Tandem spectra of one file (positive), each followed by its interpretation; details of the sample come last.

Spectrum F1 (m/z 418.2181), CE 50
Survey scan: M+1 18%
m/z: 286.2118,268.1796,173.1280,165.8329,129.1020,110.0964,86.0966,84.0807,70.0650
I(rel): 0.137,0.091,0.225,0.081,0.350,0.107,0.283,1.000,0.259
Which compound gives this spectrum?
Formula C18H31N3O8 ([M+H]+), rings plus double bonds: 5. No structure assigned. tR 11.5 min.
Annotated peaks: 70.0650 C4H8N+ | 84.0807 C5H10N+ | 86.0966 C5H12N+ | 110.0964 C7H12N+ | 129.1020 C6H13N2O+ | 173.1280 C8H17N2O2+ | 268.1796 C17H22N3+ | 286.2118 C14H28N3O3+

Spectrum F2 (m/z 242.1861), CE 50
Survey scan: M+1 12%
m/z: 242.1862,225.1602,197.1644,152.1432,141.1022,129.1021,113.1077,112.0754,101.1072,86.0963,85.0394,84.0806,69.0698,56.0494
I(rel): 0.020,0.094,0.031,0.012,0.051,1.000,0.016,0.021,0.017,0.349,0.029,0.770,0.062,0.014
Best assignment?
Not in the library, but it fragments like H-Lys-Leu-OH (CC(C)CC(NC(=O)C(N)CCCCN)C(=O)O) offset by -18.0106 = -H2O. 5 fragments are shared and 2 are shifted. Ion formula C12H24N3O2+. Probably water lost: an anhydro form, or an in-source dehydration ion of the same compound; the site is not known. Treat the relationship as a lead only. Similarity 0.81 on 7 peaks. tR 11.5 min.
Annotated peaks: 84.0806 C5H10N+ | 86.0963 C5H12N+ | 101.1072 C5H13N2+ | 112.0754 C6H10NO+ | 129.1021 C6H13N2O+ | 197.1644 C11H21N2O+ loss of CH3NO | 225.1602 C12H21N2O2+ loss of NH3 | 242.1862 C12H24N3O2+ precursor

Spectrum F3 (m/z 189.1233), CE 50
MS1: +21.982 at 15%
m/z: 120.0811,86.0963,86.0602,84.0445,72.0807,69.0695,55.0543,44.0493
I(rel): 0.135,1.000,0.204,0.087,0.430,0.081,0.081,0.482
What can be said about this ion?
C8H17N2O3+; most likely C8H16N2O3 as [M+H]+. No structure assigned. Likely class: Carboxylic acids and derivatives. tR 11.5 min.
Annotated peaks: 44.0493 C2H6N+ | 55.0543 C4H7+ | 69.0695 C5H9+ | 72.0807 C4H10N+ | 84.0445 C4H6NO+ | 86.0602 C4H8NO+ | 86.0963 C5H12N+

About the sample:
MS platform: Thermo Orbitrap Exploris 240
Run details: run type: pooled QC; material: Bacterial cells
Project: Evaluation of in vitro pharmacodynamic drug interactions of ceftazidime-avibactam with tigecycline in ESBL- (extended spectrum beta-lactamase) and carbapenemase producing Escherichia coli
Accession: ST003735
